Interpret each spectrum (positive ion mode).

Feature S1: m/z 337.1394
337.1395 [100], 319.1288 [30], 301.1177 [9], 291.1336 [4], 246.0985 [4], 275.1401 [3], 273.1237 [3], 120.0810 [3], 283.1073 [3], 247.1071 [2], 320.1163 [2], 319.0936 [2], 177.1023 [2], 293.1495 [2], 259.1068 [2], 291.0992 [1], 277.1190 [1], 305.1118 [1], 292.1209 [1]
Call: C16H21N2O6+; most likely C16H20N2O6 as [M+H]+. No structure assigned. Estimated probability 0.92. It comes off at 2.3 min.
Annotated peaks: 120.0810 C8H10N+; 177.1023 C10H13N2O+ (loss of C6H8O5); 247.1071 C13H15N2O3+ (loss of C3H6O3); 273.1237 C15H17N2O3+ (loss of CH2O2 + H2O); 275.1401 C15H19N2O3+ (loss of CH2O3); 277.1190 C14H17N2O4+ (loss of C2H4O2); 283.1073 C16H15N2O3+ (loss of 3 H2O); 291.1336 C15H19N2O4+ (loss of CH2O2); 293.1495 C15H21N2O4+ (loss of CO2); 301.1177 C16H17N2O4+ (loss of 2 H2O); 319.1288 C16H19N2O5+ (loss of H2O); 337.1395 precursor

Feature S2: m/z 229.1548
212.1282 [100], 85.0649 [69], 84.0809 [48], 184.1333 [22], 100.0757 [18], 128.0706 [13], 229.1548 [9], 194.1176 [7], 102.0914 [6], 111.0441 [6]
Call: Composition C11H21N2O3+; not identified further. Estimated probability 1.00. It comes off at 2.3 min.
Annotated peaks: 84.0809 C5H10N+ (loss of C6H11NO3); 85.0649 C5H9O+ (loss of C6H12N2O2); 100.0757 C5H10NO+ (loss of C6H11NO2); 102.0914 C5H12NO+ (loss of C6H9NO2); 111.0441 C6H7O2+ (loss of C5H14N2O); 128.0706 C6H10NO2+ (loss of C5H11NO); 184.1333 C10H18NO2+ (loss of CH3NO); 194.1176 C11H16NO2+ (loss of H2O + NH3); 212.1282 C11H18NO3+ (loss of NH3); 229.1548 precursor

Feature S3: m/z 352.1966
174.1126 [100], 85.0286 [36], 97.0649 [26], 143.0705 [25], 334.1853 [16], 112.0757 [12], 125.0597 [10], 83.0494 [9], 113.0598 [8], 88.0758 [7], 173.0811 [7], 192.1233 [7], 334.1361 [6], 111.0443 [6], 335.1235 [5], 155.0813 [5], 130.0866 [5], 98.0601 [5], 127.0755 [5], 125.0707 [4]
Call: Best ion formula, uncertain: C15H30NO8+. Estimated probability 0.90. It comes off at 2.3 min.
Annotated peaks: 83.0494 C5H7O+; 85.0286 C4H5O2+; 88.0758 C4H10NO+; 97.0649 C6H9O+; 98.0601 C5H8NO+; 111.0443 C6H7O2+; 112.0757 C6H10NO+; 113.0598 C6H9O2+; 125.0597 C7H9O2+; 127.0755 C7H11O2+; 130.0866 C6H12NO2+; 143.0705 C7H11O3+; 173.0811 C8H13O4+ (loss of C7H17NO4); 174.1126 C8H16NO3+ (loss of C7H14O5); 192.1233 C8H18NO4+ (loss of C7H12O4); 334.1853 C15H28NO7+ (loss of H2O)

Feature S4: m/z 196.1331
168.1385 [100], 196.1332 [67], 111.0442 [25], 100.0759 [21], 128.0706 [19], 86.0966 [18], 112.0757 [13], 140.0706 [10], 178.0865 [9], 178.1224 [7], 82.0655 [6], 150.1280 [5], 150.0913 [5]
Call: Composition C11H18NO2+; not identified further. May be an in-source fragment. Estimated probability 0.99. It comes off at 2.4 min.
Annotated peaks: 82.0655 C5H8N+ (loss of C6H10O2); 86.0966 C5H12N+ (loss of C6H6O2); 100.0759 C5H10NO+ (loss of C6H8O); 111.0442 C6H7O2+ (loss of C5H11N); 112.0757 C6H10NO+ (loss of C5H8O); 128.0706 C6H10NO2+ (loss of C5H8); 140.0706 C7H10NO2+ (loss of C4H8); 150.0913 C9H12NO+ (loss of C2H6O); 150.1280 C10H16N+ (loss of CH2O2); 168.1385 C10H18NO+ (loss of CO); 178.1224 C11H16NO+ (loss of H2O); 196.1332 precursor

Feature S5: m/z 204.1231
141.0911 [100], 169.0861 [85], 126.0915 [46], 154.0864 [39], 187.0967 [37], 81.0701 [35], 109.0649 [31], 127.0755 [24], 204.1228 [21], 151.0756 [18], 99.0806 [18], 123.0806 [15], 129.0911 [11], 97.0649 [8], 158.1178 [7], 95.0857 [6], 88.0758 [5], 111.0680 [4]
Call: Composition C9H18NO4+; not identified further. Estimated probability 1.00. It comes off at 2.4 min.
Annotated peaks: 81.0701 C6H9+ (loss of C3H9NO4); 95.0857 C7H11+ (loss of C2H7NO4); 97.0649 C6H9O+ (loss of C3H9NO3); 99.0806 C6H11O+ (loss of C3H7NO3); 109.0649 C7H9O+ (loss of C2H9NO3); 123.0806 C8H11O+ (loss of CH7NO3); 127.0755 C7H11O2+ (loss of C2H7NO2); 129.0911 C7H13O2+ (loss of C2H5NO2); 141.0911 C8H13O2+ (loss of CH5NO2); 151.0756 C9H11O2+ (loss of 2 H2O + NH3); 154.0864 C8H12NO2+ (loss of CH6O2); 158.1178 C8H16NO2+ (loss of CH2O2); 169.0861 C9H13O3+ (loss of H2O + NH3); 187.0967 C9H15O4+ (loss of NH3); 204.1228 precursor

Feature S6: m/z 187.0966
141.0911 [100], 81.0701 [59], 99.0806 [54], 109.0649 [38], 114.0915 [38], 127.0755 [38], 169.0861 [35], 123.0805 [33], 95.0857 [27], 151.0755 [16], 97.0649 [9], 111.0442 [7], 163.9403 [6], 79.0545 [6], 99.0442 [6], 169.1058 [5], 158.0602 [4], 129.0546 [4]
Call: C9H15O4+; most likely C9H14O4 as [M+H]+. No structure assigned. Estimated probability 0.95. It comes off at 2.4 min.
Annotated peaks: 79.0545 C6H7+ (loss of C3H8O4); 81.0701 C6H9+ (loss of C3H6O4); 95.0857 C7H11+ (loss of C2H4O4); 97.0649 C6H9O+ (loss of C3H6O3); 99.0442 C5H7O2+ (loss of C4H8O2); 99.0806 C6H11O+ (loss of C3H4O3); 109.0649 C7H9O+ (loss of C2H6O3); 111.0442 C6H7O2+ (loss of C3H8O2); 123.0805 C8H11O+ (loss of CH2O2 + H2O); 127.0755 C7H11O2+ (loss of C2H4O2); 129.0546 C6H9O3+ (loss of C3H6O); 141.0911 C8H13O2+ (loss of CH2O2); 151.0755 C9H11O2+ (loss of 2 H2O); 169.0861 C9H13O3+ (loss of H2O)

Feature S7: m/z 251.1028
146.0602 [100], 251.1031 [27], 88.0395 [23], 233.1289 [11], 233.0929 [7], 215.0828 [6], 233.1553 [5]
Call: C12H15N2O4+; most likely C12H14N2O4 as [M+H]+. No structure assigned. Estimated probability 0.78. It comes off at 2.4 min.
Annotated peaks: 88.0395 C3H6NO2+ (loss of C9H9NO2); 146.0602 C9H8NO+ (loss of C3H7NO3); 233.0929 C12H13N2O3+ (loss of H2O); 251.1031 precursor
Ranked candidates for C12H14N2O4 [M+H]+: 0.10 COC(=O)C(N)CC1(O)C(=O)Nc2ccccc21 (in silico); 0.90 other

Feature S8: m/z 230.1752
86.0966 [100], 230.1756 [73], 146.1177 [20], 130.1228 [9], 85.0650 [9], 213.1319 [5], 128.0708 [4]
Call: Composition C12H24NO3+; not identified further. Estimated probability 0.99. It comes off at 2.5 min.
Annotated peaks: 85.0650 C5H9O+ (loss of C7H15NO2); 86.0966 C5H12N+ (loss of C7H12O3); 128.0708 C6H10NO2+ (loss of C6H14O); 130.1228 C7H16NO+ (loss of C5H8O2); 146.1177 C7H16NO2+ (loss of C5H8O); 230.1756 precursor

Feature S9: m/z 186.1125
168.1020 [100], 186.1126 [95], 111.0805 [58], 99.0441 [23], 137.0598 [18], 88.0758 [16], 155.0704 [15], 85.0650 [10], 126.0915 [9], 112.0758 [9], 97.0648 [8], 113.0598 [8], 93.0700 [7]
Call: Composition C9H16NO3+; not identified further. Estimated probability 1.00. It comes off at 2.5 min.
Annotated peaks: 85.0650 C5H9O+ (loss of C4H7NO2); 88.0758 C4H10NO+ (loss of C5H6O2); 93.0700 C7H9+ (loss of C2H7NO3); 97.0648 C6H9O+ (loss of C3H7NO2); 99.0441 C5H7O2+ (loss of C4H9NO); 111.0805 C7H11O+ (loss of C2H5NO2); 112.0758 C6H10NO+ (loss of C3H6O2); 113.0598 C6H9O2+ (loss of C3H7NO); 126.0915 C7H12NO+ (loss of C2H4O2); 137.0598 C8H9O2+ (loss of CH7NO); 155.0704 C8H11O3+ (loss of CH5N); 168.1020 C9H14NO2+ (loss of H2O); 186.1126 precursor

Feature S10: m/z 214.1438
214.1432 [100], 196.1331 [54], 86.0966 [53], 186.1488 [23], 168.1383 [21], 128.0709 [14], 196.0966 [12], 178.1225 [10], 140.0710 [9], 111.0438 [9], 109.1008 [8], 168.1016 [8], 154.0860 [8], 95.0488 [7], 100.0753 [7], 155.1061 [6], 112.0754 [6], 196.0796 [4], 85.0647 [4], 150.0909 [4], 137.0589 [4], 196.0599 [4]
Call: Composition C11H20NO3+; not identified further. Estimated probability 1.00. It comes off at 2.5 min.
Annotated peaks: 85.0647 C5H9O+ (loss of C6H11NO2); 86.0966 C5H12N+ (loss of C6H8O3); 95.0488 C6H7O+ (loss of C5H13NO2); 100.0753 C5H10NO+ (loss of C6H10O2); 109.1008 C8H13+ (loss of C3H7NO3); 111.0438 C6H7O2+ (loss of C5H13NO); 112.0754 C6H10NO+ (loss of C5H10O2); 128.0709 C6H10NO2+ (loss of C5H10O); 137.0589 C8H9O2+ (loss of C3H11NO); 140.0710 C7H10NO2+ (loss of C4H10O); 150.0909 C9H12NO+ (loss of C2H8O2); 154.0860 C8H12NO2+ (loss of C3H8O); 155.1061 C9H15O2+ (loss of C2H5NO); 168.1016 C9H14NO2+ (loss of C2H6O); 168.1383 C10H18NO+ (loss of CH2O2); 178.1225 C11H16NO+ (loss of 2 H2O); 186.1488 C10H20NO2+ (loss of CO); 196.1331 C11H18NO2+ (loss of H2O); 214.1432 precursor

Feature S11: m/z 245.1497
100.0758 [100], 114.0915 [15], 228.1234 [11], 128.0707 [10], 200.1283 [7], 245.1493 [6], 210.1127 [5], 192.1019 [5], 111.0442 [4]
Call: C11H21N2O4+; most likely C11H20N2O4 as [M+H]+. No structure assigned. Estimated probability 0.77. It comes off at 2.5 min.
Annotated peaks: 100.0758 C5H10NO+ (loss of C6H11NO3); 111.0442 C6H7O2+ (loss of C5H14N2O2); 114.0915 C6H12NO+ (loss of C5H9NO3); 128.0707 C6H10NO2+ (loss of C5H11NO2); 192.1019 C11H14NO2+ (loss of 2 H2O + NH3); 200.1283 C10H18NO3+ (loss of CH3NO); 210.1127 C11H16NO3+ (loss of H2O + NH3); 228.1234 C11H18NO4+ (loss of NH3); 245.1493 precursor

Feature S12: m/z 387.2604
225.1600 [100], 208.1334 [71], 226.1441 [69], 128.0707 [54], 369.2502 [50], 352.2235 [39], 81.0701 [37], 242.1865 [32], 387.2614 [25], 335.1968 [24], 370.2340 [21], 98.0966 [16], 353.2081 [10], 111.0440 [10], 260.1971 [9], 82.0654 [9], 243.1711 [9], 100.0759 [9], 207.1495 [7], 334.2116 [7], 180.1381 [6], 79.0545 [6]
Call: C18H35N4O5+; most likely C18H34N4O5 as [M+H]+. No structure assigned. Estimated probability 0.98. It comes off at 2.5 min.
Annotated peaks: 79.0545 C6H7+; 81.0701 C6H9+; 82.0654 C5H8N+; 98.0966 C6H12N+; 100.0759 C5H10NO+; 111.0440 C6H7O2+; 128.0707 C6H10NO2+; 180.1381 C11H18NO+; 207.1495 C12H19N2O+ (loss of C6H16N2O4); 208.1334 C12H18NO2+ (loss of C6H17N3O3); 225.1600 C12H21N2O2+ (loss of C6H14N2O3); 226.1441 C12H20NO3+ (loss of C6H15N3O2); 242.1865 C12H24N3O2+ (loss of C6H11NO3); 243.1711 C12H23N2O3+ (loss of C6H12N2O2); 260.1971 C12H26N3O3+ (loss of C6H9NO2); 352.2235 C18H30N3O4+ (loss of H2O + NH3); 369.2502 C18H33N4O4+ (loss of H2O); 370.2340 C18H32N3O5+ (loss of NH3); 387.2614 precursor

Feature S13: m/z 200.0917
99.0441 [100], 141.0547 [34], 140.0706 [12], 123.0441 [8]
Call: Composition C9H14NO4+; not identified further. Estimated probability 1.00. It comes off at 2.5 min.
Annotated peaks: 99.0441 C5H7O2+ (loss of C4H7NO2); 123.0441 C7H7O2+ (loss of C2H7NO2); 140.0706 C7H10NO2+ (loss of C2H4O2); 141.0547 C7H9O3+ (loss of C2H5NO)

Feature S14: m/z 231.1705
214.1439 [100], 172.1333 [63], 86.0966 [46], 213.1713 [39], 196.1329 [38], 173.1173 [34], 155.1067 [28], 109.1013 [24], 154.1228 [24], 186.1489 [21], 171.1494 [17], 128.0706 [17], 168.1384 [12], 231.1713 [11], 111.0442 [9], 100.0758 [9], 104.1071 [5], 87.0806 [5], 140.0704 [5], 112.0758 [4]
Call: C11H23N2O3+; most likely C11H22N2O3 as [M+H]+. No structure assigned. Estimated probability 0.85. It comes off at 2.5 min.
Annotated peaks: 86.0966 C5H12N+ (loss of C6H11NO3); 87.0806 C5H11O+ (loss of C6H12N2O2); 100.0758 C5H10NO+ (loss of C6H13NO2); 104.1071 C5H14NO+ (loss of C6H9NO2); 109.1013 C8H13+ (loss of C3H10N2O3); 111.0442 C6H7O2+ (loss of C5H16N2O); 112.0758 C6H10NO+ (loss of C5H13NO2); 128.0706 C6H10NO2+ (loss of C5H13NO); 154.1228 C9H16NO+ (loss of C2H7NO2); 155.1067 C9H15O2+ (loss of C2H8N2O); 168.1384 C10H18NO+ (loss of CH5NO2); 171.1494 C9H19N2O+ (loss of C2H4O2); 172.1333 C9H18NO2+ (loss of C2H5NO); 173.1173 C9H17O3+ (loss of C2H6N2); 186.1489 C10H20NO2+ (loss of CH3NO); 196.1329 C11H18NO2+ (loss of H2O + NH3); 214.1439 C11H20NO3+ (loss of NH3); 231.1713 precursor

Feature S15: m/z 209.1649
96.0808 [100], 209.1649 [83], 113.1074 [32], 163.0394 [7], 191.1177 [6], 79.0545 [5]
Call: Composition C12H21N2O+; not identified further. Estimated probability 0.96. It comes off at 2.5 min.
Annotated peaks: 79.0545 C6H7+ (loss of C6H14N2O); 96.0808 C6H10N+ (loss of C6H11NO); 113.1074 C6H13N2+ (loss of C6H8O); 209.1649 precursor

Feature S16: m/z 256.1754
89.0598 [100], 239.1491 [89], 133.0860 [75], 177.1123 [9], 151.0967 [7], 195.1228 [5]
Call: [M+NH4]+ of C10H22O6: pentaethylene glycol, OCCOCCOCCOCCOCCO. Estimated probability 0.91. It comes off at 2.5 min.
Annotated peaks: 89.0598 C4H9O2+ (piece *CCOCCO); 133.0860 C6H13O3+ (piece *CCOCCOCCO); 151.0967 C6H15O4+ (piece *OCCOCCOCCO); 177.1123 C8H17O4+ (piece *CCOCCOCCOCCO); 195.1228 C8H19O5+ (piece *OCCOCCOCCOCCO); 239.1491 C10H23O6+ (loss of NH3)
Ranked candidates for C10H22O6 [M+NH4]+: 0.91 pentaethylene glycol, OCCOCCOCCOCCOCCO; 0.09 other

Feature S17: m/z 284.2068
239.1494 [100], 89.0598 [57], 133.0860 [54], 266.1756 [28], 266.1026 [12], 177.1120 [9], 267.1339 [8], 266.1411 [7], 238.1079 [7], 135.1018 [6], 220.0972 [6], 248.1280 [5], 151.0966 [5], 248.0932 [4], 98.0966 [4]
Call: C12H30NO6+; most likely C12H26O6 as [M+NH4]+. No structure assigned. Estimated probability 0.91. It comes off at 2.5 min.
Annotated peaks: 89.0598 C4H9O2+ (loss of C8H21NO4); 133.0860 C6H13O3+ (loss of C6H17NO3); 135.1018 C6H15O3+ (loss of C6H15NO3); 151.0966 C6H15O4+ (loss of C6H15NO2); 239.1494 C10H23O6+ (loss of C2H7N)
Ranked candidates for C12H26O6 [M+NH4]+: 0.41 3,6,9,12,15-Pentaoxaheptadecan-1-ol, CCOCCOCCOCCOCCOCCO; 0.59 other

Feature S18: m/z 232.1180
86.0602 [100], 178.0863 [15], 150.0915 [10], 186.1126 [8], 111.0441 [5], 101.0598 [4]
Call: C10H18NO5+; most likely C10H17NO5 as [M+H]+. No structure assigned. Estimated probability 0.99. It comes off at 2.5 min.
Annotated peaks: 86.0602 C4H8NO+ (loss of C6H10O4); 101.0598 C5H9O2+ (loss of C5H9NO3); 111.0441 C6H7O2+ (loss of C4H11NO3); 150.0915 C9H12NO+ (loss of CH6O4); 178.0863 C10H12NO2+ (loss of 3 H2O); 186.1126 C9H16NO3+ (loss of CH2O2)
Ranked candidates for C10H17NO5 [M+H]+: 0.15 6-(3-carboxypropylamino)-6-oxohexanoic acid, O=C(O)CCCCC(=O)NCCCC(=O)O (in silico); 0.85 other

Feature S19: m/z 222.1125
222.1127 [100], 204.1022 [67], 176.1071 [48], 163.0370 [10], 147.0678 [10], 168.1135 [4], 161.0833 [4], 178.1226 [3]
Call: C12H16NO3+; most likely C12H15NO3 as [M+H]+. No structure assigned. Estimated probability 0.80. It comes off at 2.5 min.
Annotated peaks: 147.0678 C9H9NO+•; 176.1071 C11H14NO+ (loss of CH2O2); 178.1226 C11H16NO+ (loss of CO2); 204.1022 C12H14NO2+ (loss of H2O); 222.1127 precursor

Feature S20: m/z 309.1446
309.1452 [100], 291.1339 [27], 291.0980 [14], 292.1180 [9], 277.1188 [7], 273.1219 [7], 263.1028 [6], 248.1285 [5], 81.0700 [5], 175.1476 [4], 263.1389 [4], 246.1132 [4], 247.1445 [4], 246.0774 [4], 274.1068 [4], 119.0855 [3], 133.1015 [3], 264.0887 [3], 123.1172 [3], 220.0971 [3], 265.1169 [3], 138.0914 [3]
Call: Composition C15H21N2O5+; not identified further. Estimated probability 1.00. It comes off at 2.6 min.
Annotated peaks: 81.0700 C6H9+; 119.0855 C9H11+ (loss of C6H10N2O5); 123.1172 C9H15+ (loss of C6H6N2O5); 133.1015 C10H13+ (loss of C5H8N2O5); 138.0914 C8H12NO+ (loss of C7H9NO4); 175.1476 C13H19+ (loss of C2H2N2O5); 220.0971 C12H14NO3+ (loss of C3H7NO2); 246.1132 C14H16NO3+ (loss of CH5NO2); 247.1445 C14H19N2O2+ (loss of CH2O3); 248.1285 C14H18NO3+ (loss of CH3NO2); 263.1028 C13H15N2O4+ (loss of C2H6O); 263.1389 C14H19N2O3+ (loss of CH2O2); 274.1068 C15H16NO4+ (loss of H2O + NH3); 277.1188 C14H17N2O4+ (loss of CH4O); 291.1339 C15H19N2O4+ (loss of H2O); 292.1180 C15H18NO5+ (loss of NH3); 309.1452 precursor

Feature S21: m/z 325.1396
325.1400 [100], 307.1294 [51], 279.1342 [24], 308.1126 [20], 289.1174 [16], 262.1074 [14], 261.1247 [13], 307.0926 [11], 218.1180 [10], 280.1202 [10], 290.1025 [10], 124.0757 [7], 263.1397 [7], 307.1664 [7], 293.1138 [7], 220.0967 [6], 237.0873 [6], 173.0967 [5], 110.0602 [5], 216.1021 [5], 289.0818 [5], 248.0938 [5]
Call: Composition C15H21N2O6+; not identified further. Estimated probability 0.99. It comes off at 2.6 min.
Annotated peaks: 110.0602 C6H8NO+; 124.0757 C7H10NO+; 173.0967 C12H13O+ (loss of C3H8N2O5); 216.1021 C13H14NO2+ (loss of C2H7NO4); 218.1180 C13H16NO2+ (loss of C2H5NO4); 220.0967 C12H14NO3+ (loss of C3H7NO3); 237.0873 C11H13N2O4+ (loss of C4H8O2); 262.1074 C14H16NO4+ (loss of CH5NO2); 263.1397 C14H19N2O3+ (loss of CH2O3); 279.1342 C14H19N2O4+ (loss of CH2O2); 290.1025 C15H16NO5+ (loss of H2O + NH3); 293.1138 C14H17N2O5+ (loss of CH4O); 307.1294 C15H19N2O5+ (loss of H2O); 308.1126 C15H18NO6+ (loss of NH3); 325.1400 precursor

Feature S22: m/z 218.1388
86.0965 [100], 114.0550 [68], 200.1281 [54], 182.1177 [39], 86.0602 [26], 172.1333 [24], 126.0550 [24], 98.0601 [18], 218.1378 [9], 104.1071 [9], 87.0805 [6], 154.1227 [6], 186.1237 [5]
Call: Composition C10H20NO4+; not identified further. Estimated probability 1.00. It comes off at 2.6 min.
Annotated peaks: 86.0602 C4H8NO+ (loss of C6H12O3); 86.0965 C5H12N+ (loss of C5H8O4); 87.0805 C5H11O+ (loss of C5H9NO3); 98.0601 C5H8NO+ (loss of C5H12O3); 104.1071 C5H14NO+ (loss of C5H6O3); 114.0550 C5H8NO2+ (loss of C5H12O2); 154.1227 C9H16NO+ (loss of CH2O2 + H2O); 172.1333 C9H18NO2+ (loss of CH2O2); 182.1177 C10H16NO2+ (loss of 2 H2O); 200.1281 C10H18NO3+ (loss of H2O); 218.1378 precursor

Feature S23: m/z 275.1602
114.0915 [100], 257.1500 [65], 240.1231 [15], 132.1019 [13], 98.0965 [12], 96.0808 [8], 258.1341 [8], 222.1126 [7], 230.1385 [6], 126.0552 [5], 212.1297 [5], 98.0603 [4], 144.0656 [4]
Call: C12H23N2O5+; most likely C12H22N2O5 as [M+H]+. No structure assigned. Estimated probability 0.84. It comes off at 2.6 min.
Annotated peaks: 96.0808 C6H10N+ (loss of C6H13NO5); 98.0603 C5H8NO+ (loss of C7H15NO4); 98.0965 C6H12N+ (loss of C6H11NO5); 114.0915 C6H12NO+ (loss of C6H11NO4); 126.0552 C6H8NO2+ (loss of C6H15NO3); 132.1019 C6H14NO2+ (loss of C6H9NO3); 144.0656 C6H10NO3+ (loss of C6H13NO2); 222.1126 C12H16NO3+ (loss of 2 H2O + NH3); 230.1385 C11H20NO4+ (loss of CH3NO); 240.1231 C12H18NO4+ (loss of H2O + NH3); 257.1500 C12H21N2O4+ (loss of H2O); 258.1341 C12H20NO5+ (loss of NH3)

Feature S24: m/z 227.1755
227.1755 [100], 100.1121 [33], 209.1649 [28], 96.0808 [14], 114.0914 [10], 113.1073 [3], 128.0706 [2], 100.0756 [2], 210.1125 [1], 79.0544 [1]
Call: Composition C12H23N2O2+; not identified further. Estimated probability 0.99. It comes off at 2.6 min.
Annotated peaks: 79.0544 C6H7+ (loss of C6H16N2O2); 96.0808 C6H10N+ (loss of C6H13NO2); 100.0756 C5H10NO+ (loss of C7H13NO); 100.1121 C6H14N+ (loss of C6H9NO2); 113.1073 C6H13N2+ (loss of C6H10O2); 114.0914 C6H12NO+ (loss of C6H11NO); 128.0706 C6H10NO2+ (loss of C6H13N); 209.1649 C12H21N2O+ (loss of H2O); 227.1755 precursor

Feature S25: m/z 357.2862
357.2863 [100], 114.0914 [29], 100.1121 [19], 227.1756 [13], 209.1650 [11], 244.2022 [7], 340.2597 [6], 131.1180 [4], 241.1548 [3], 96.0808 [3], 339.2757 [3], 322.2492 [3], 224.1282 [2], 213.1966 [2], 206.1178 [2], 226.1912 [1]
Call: C18H37N4O3+; most likely C18H36N4O3 as [M+H]+. No structure assigned. Estimated probability 0.97. It comes off at 2.6 min.
Annotated peaks: 96.0808 C6H10N+; 100.1121 C6H14N+; 114.0914 C6H12NO+; 131.1180 C6H15N2O+; 209.1650 C12H21N2O+ (loss of C6H16N2O2); 213.1966 C12H25N2O+ (loss of C6H12N2O2); 226.1912 C12H24N3O+ (loss of C6H13NO2); 227.1756 C12H23N2O2+ (loss of C6H14N2O); 241.1548 C12H21N2O3+ (loss of C6H16N2); 244.2022 C12H26N3O2+ (loss of C6H11NO); 322.2492 C18H32N3O2+ (loss of H2O + NH3); 339.2757 C18H35N4O2+ (loss of H2O); 340.2597 C18H34N3O3+ (loss of NH3); 357.2863 precursor

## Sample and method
Source given for the study: environmental samples
Acquired on: Q Exactive
Sample: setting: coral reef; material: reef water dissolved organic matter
Title: Moorea2021 Diel PearlJam Recharge
Keywords: Coral reefs, DOM
